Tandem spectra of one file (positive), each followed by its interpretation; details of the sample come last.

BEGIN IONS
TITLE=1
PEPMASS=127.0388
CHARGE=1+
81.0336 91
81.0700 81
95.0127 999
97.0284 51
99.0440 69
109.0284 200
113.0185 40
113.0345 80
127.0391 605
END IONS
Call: Best ion formula, uncertain: C6H7O3+. May be an in-source fragment. Retention time: 54 s.
Fragment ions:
m/z 81.0336 C5H5O+
m/z 95.0127 C5H3O2+
m/z 97.0284 C5H5O2+
m/z 99.0440 C5H7O2+
m/z 109.0284 C6H5O2+
m/z 127.0391 C6H7O3+ (precursor)

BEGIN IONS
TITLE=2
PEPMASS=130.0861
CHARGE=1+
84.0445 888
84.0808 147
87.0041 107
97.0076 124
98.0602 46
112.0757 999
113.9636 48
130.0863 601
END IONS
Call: Ion C6H12NO2+, likely [M+H]+ of C6H11NO2; structure open. Retention time: 55 s.
Fragment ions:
m/z 84.0445 C4H6NO+
m/z 84.0808 C5H10N+
m/z 98.0602 C5H8NO+
m/z 112.0757 C6H10NO+
m/z 130.0863 C6H12NO2+ (precursor)

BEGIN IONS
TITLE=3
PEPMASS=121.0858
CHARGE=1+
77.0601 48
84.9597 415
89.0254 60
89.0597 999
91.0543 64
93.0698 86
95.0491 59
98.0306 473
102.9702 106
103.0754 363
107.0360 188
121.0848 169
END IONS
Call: The ion is C5H13O3+. This ion alone may not settle the call. Retention time: 82 s.
Fragment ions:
m/z 77.0601 C3H9O2+
m/z 89.0597 C4H9O2+
m/z 103.0754 C5H11O2+
m/z 121.0848 C5H13O3+ (precursor)

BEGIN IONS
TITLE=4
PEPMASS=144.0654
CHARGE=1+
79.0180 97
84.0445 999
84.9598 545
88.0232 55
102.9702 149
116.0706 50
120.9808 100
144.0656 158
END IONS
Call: The ion is C6H10NO3+. This ion alone may not settle the call. Retention time: 94 s.
Fragment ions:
m/z 79.0180 C5H3O+
m/z 144.0656 C6H10NO3+ (precursor)

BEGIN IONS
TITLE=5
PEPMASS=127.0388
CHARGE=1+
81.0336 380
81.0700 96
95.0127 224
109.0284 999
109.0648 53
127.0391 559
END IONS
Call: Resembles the [M+H]+ spectrum of Terrein (CCCC1CC(=O)C(=O)C1=O, m/z 155.0703); the precursor differs by -C2H4. 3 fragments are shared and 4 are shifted. Likely C6H6O3, observed as [M+H]+. The link is tentative. Retention time: 102 s.
Fragment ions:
m/z 81.0336 C5H5O+
m/z 109.0284 C6H5O2+
m/z 127.0391 C6H7O3+ (precursor)

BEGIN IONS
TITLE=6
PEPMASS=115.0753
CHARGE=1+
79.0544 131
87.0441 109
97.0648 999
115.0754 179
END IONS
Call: Ion C6H11O2+, likely [M+H]+ of C6H10O2; structure open. Retention time: 126 s.
Structure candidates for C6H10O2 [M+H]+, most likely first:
3-hexenoic acid, CCC=CCC(=O)O 0.19
5-Hexanolide, CC1CCCC(=O)O1 0.06
Hexane-2,5-dione, CC(=O)CCC(C)=O 0.06
4-Methyl-2-pentenoic acid, CC(C)C=CC(=O)O 0.05
Cyclopentanecarboxylic acid, O=C(O)C1CCCC1 0.04
not listed 0.60
Fragment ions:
m/z 79.0544 C6H7+
m/z 87.0441 C4H7O2+
m/z 97.0648 C6H9O+
m/z 115.0754 C6H11O2+ (precursor)

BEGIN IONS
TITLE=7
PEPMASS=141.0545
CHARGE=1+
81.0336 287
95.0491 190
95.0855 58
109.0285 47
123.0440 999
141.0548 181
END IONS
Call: Ion C7H9O3+, likely [M+H]+ of C7H8O3; structure open. Retention time: 149 s.
Structure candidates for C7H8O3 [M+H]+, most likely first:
2-(2-oxopropyl)-2H-furan-5-one, CC(=O)CC1C=CC(=O)O1 0.07
4-(2-oxopropyl)-2H-furan-5-one, CC(=O)CC1=CCOC1=O 0.05
1-acetyl-3-oxabicyclo[3.1.0]hexan-2-one, CC(=O)C12CC1COC2=O 0.04
5-acetyl-5-methylfuran-2-one, CC(=O)C1(C)C=CC(=O)O1 0.03
4-acetyl-2,3-dihydropyran-6-one, CC(=O)C1=CC(=O)OCC1 0.03
not listed 0.78
Fragment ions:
m/z 81.0336 C5H5O+
m/z 95.0491 C6H7O+
m/z 109.0285 C6H5O2+
m/z 123.0440 C7H7O2+
m/z 141.0548 C7H9O3+ (precursor)

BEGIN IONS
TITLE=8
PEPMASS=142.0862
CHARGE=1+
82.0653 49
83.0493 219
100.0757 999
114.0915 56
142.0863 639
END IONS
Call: The ion is C7H12NO2+. Retention time: 160 s.
Fragment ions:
m/z 82.0653 C5H8N+
m/z 83.0493 C5H7O+
m/z 100.0757 C5H10NO+
m/z 114.0915 C6H12NO+
m/z 142.0863 C7H12NO2+ (precursor)

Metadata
Acquired on: Q Exactive
Study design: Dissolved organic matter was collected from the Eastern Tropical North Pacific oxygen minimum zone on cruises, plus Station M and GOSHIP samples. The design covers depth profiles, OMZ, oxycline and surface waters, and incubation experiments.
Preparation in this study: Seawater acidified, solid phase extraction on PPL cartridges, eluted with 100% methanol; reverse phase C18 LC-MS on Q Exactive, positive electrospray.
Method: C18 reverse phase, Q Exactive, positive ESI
Run type: pooled QC
Project: Lab ETNP 2017 and 2018
